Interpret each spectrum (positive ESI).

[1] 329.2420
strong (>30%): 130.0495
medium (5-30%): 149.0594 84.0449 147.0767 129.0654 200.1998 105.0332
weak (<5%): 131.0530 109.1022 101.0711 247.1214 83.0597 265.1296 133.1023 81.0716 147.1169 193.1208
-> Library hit: CCCCCCCCCCCC(=O)NC(CCC(N)=O)C(=O)O; C17H32N2O4; [M+H]+. The spectrum does not place double bonds or branches. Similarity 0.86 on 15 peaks. Retention 331 s.
Peak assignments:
- m/z 83.0597 C4H7N2+
- m/z 84.0449 C4H6NO+
- m/z 101.0711 C4H9N2O+
- m/z 129.0654 C5H9N2O2+
- m/z 130.0495 C5H8NO3+
- m/z 147.0767 C5H11N2O3+

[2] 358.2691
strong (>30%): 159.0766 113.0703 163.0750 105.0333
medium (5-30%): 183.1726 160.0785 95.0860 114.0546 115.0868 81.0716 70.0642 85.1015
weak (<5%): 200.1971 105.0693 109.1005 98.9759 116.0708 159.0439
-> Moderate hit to Citrulline-C12:0, CCCCCCCCCCCC(=O)NC(CCCNC(N)=O)C(=O)O; C18H35N3O4 as [M+H]+. The formula is firmer than the structure. Chain isomers are possible. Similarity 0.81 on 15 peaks. Retention 330 s.
Peak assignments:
- m/z 85.1015 C6H13+
- m/z 95.0860 C7H11+
- m/z 109.1005 C8H13+
- m/z 113.0703 C5H9N2O+
- m/z 114.0546 C5H8NO2+
- m/z 115.0868 C5H11N2O+
- m/z 116.0708 C5H10NO2+
- m/z 159.0766 C6H11N2O3+

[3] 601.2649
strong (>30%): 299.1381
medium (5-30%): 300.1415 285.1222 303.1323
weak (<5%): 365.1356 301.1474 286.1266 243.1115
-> Likely formula C33H36N4O7 ([M+H]+, ion C33H37N4O7+). Class: Tetrapyrroles and derivatives. (p = 0.95). Retention 307 s.
Peak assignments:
- m/z 285.1222 C16H17N2O3+
- m/z 299.1381 C17H19N2O3+

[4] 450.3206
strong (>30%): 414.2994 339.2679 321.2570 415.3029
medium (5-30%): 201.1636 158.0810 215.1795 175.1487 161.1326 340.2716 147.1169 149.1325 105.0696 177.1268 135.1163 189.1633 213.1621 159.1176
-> glycodeoxycholic acid, CC(CCC(=O)NCC(=O)O)C1CCC2C3CCC4CC(O)CCC4(C)C3CC(O)C12C or a close isomer (C26H43NO5, [M+H]+). Class: Steroids and steroid derivatives. (p = 0.98). Retention 318 s.
Peak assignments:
- m/z 105.0696 C8H9+
- m/z 135.1163 C10H15+
- m/z 147.1169 C11H15+
- m/z 149.1325 C11H17+
- m/z 158.0810 C7H12NO3+
- m/z 159.1176 C12H15+
- m/z 161.1326 C12H17+
- m/z 175.1487 C13H19+
- m/z 177.1268 C12H17O+
- m/z 189.1633 C14H21+
- m/z 201.1636 C15H21+
- m/z 215.1795 C16H23+
- m/z 321.2570 C24H33+
- m/z 339.2679 C24H35O+
- m/z 414.2994 C26H40NO3+ (loss of 2 H2O)
Chance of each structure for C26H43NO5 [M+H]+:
- glycodeoxycholic acid, CC(CCC(=O)NCC(=O)O)C1CCC2C3CCC4CC(O)CCC4(C)C3CC(O)C12C, p=48%
- Glycoursodeoxycholic acid, CC(CCC(=O)NCC(=O)O)C1CCC2C3C(O)CC4CC(O)CCC4(C)C3CCC12C, p=11%
- Glycohyodeoxycholic acid, CC(CCC(=O)NCC(=O)O)C1CCC2C3CC(O)C4CC(O)CCC4(C)C3CCC12C, p=5%
- other, p=36%

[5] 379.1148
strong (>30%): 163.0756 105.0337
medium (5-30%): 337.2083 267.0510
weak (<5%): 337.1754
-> Ion formula C20H20NaO6+; adduct and structure open. (p = 0.91). Retention 400 s.
Peak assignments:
- m/z 105.0337 C7H5O+
- m/z 163.0756 C10H11O2+

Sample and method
Organism: Homo sapiens
Instrument: maXis
Preparation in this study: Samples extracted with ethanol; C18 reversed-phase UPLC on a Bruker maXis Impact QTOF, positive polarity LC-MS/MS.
Sample: clinical group: healthy late preterm infant; method: C18 RP-UPLC maXis Impact positive mode; material: feces
